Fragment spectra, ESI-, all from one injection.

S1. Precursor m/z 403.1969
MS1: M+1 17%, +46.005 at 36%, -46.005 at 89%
57.035|277 C3H5O-
59.014|999 C2H3O2-
73.880|239
80.080|221
87.009|280 C3H3O3-
97.066|268 C6H9O-
98.901|241
What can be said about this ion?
Ion formula C19H31O9-; adduct and structure open. Estimated probability 1.00. RT 77 s. Collision energy 30.

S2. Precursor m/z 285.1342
50.024|283
55.086|274
59.014|999 C2H3O2-
87.009|386 C3H3O3-
99.046|319 C5H7O2-
121.029|339 C7H5O2-
273.990|261
285.135|404 C14H21O6- precursor
What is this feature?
Ion formula C14H21O6-; adduct and structure open. Estimated probability 0.98. RT 78 s. Collision energy 30.

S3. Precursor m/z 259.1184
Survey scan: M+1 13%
59.014|440 C2H3O2-
87.009|999 C3H3O3-
98.976|127
113.061|166 C6H9O2-
120.050|149
259.119|895 C12H19O6- precursor
Which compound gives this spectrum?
Ion formula C12H19O6-; adduct and structure open. Estimated probability 0.97. RT 78 s. Collision energy 30.

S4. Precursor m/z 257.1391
57.035|333 C3H5O-
59.014|351 C2H3O2-
87.009|510 C3H3O3-
137.062|340
139.075|300
153.092|368 C9H13O2-
257.140|999 C13H21O5- precursor
What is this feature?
Ion formula C13H21O5-; adduct and structure open. Estimated probability 1.00. RT 78 s. Collision energy 30.

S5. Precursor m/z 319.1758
59.014|999 C2H3O2-
87.009|213 C3H3O3-
128.920|136
Best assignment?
Ion formula C15H27O7-; adduct and structure open. Estimated probability 0.94. RT 79 s. Collision energy 30.

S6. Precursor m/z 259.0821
59.014|581 C2H3O2-
68.950|160
87.009|999 C3H3O3-
143.072|173 C7H11O3-
181.135|143
234.894|158
What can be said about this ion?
Ion formula C11H15O7-; adduct and structure open. Estimated probability 0.99. RT 80 s. Collision energy 30.

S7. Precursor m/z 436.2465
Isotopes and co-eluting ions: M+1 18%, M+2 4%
59.014|11 C2H3O2-
61.988|54
78.959|80 O3P-
152.996|153 C3H6O5P-
171.006|152 C3H8O6P-
211.919|6
362.210|59 C17H33NO5P- (C3H6O2 lost)
436.247|999 C20H39NO7P- precursor
What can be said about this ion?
Best ion formula, uncertain: C20H39NO7P-. Estimated probability 0.73. RT 81 s. Collision energy 30.

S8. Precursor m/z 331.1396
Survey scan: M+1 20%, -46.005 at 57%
59.014|999 C2H3O2-
69.945|93
87.009|131 C3H3O3-
271.120|221
Which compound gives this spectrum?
Ion formula C15H23O8-; adduct and structure open. Estimated probability 0.99. RT 81 s. Collision energy 30.

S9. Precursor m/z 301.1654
59.014|999 C2H3O2-
87.009|224 C3H3O3-
108.968|212
Which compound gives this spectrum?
Ion formula C15H25O6-; adduct and structure open. Estimated probability 0.91. RT 81 s. Collision energy 30.

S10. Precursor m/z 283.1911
63.089|544
81.035|562 C5H5O-
83.050|999 C5H7O-
99.045|689 C5H7O2-
201.025|634
283.195|862 C16H27O4- precursor
What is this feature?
Ion formula C16H27O4-; adduct and structure open. Estimated probability 0.92. RT 82 s. Collision energy 30.

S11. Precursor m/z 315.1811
59.014|999 C2H3O2-
87.009|202 C3H3O3-
315.184|196 C16H27O6- precursor
What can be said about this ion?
Ion formula C16H27O6-; adduct and structure open. Estimated probability 0.99. RT 82 s. Collision energy 30.

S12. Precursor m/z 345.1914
59.014|999 C2H3O2-
85.991|153
87.009|503 C3H3O3-
113.061|263 C6H9O2-
201.769|151
245.790|157
312.001|184
Annotation?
Ion formula C17H29O7-; adduct and structure open. Estimated probability 0.97. RT 82 s. Collision energy 30.

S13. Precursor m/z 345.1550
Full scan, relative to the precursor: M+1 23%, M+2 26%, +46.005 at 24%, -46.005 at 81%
57.034|210 C3H5O-
59.014|999 C2H3O2-
73.029|182 C3H5O2-
87.009|290 C3H3O3-
114.974|164
209.895|167
230.064|194
345.157|361 C16H25O8- precursor
What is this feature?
Ion formula C16H25O8-; adduct and structure open. Estimated probability 0.97. RT 83 s. Collision energy 30.

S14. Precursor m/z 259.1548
59.014|578 C2H3O2-
73.030|238 C3H5O2-
87.009|999 C3H3O3-
111.081|334 C7H11O-
123.017|195
143.071|268 C7H11O3-
179.827|188
259.156|465 C13H23O5- precursor
Annotation?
Ion formula C13H23O5-; adduct and structure open. Estimated probability 1.00. RT 83 s. Collision energy 30.

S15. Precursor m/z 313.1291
59.014|999 C2H3O2-
62.977|166
91.022|557
What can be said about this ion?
Ion formula C15H21O7-; adduct and structure open. This ion alone may not settle the call. Estimated probability 0.91. RT 83 s. Collision energy 30.

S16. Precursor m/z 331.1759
59.014|999 C2H3O2-
61.080|101
87.009|88 C3H3O3-
90.980|120
189.920|91
271.120|221
What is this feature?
Ion formula C16H27O7-; adduct and structure open. Estimated probability 0.98. RT 83 s. Collision energy 30.

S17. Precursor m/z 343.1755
59.014|999 C2H3O2-
114.107|279
126.922|256
266.813|248
Annotation?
Ion formula C17H27O7-; adduct and structure open. Estimated probability 0.92. RT 83 s. Collision energy 30.

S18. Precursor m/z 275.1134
59.014|999 C2H3O2-
87.009|421 C3H3O3-
99.045|522 C5H7O2-
102.874|483
113.061|414 C6H9O2-
176.219|414
275.116|456 C12H19O7- precursor
What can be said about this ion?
Ion formula C12H19O7-; adduct and structure open. Estimated probability 0.94. RT 83 s. Collision energy 30.

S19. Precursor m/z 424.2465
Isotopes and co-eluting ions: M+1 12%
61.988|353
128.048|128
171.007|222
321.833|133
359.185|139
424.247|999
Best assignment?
Unassigned. RT 84 s. Collision energy 30.

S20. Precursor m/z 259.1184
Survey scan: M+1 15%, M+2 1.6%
59.014|517 C2H3O2-
73.030|196 C3H5O2-
87.009|825 C3H3O3-
104.918|169
143.073|211
174.857|187
214.018|178
259.119|999 C12H19O6- precursor
Best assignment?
Ion formula C12H19O6-; adduct and structure open. Estimated probability 1.00. RT 84 s. Collision energy 30.

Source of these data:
Organism: Caenorhabditis elegans
Acquired on: Thermo Orbitrap ID-X Tribrid
Time: day 1 adult
Material: whole worms (day 1 adults)
Medium: NGM plates with OP50, 51 mM NaCl
Genotype: wild type
Method: negative mode lipidomics, C18
This injection: sample source: C.Elegans tissue
Study: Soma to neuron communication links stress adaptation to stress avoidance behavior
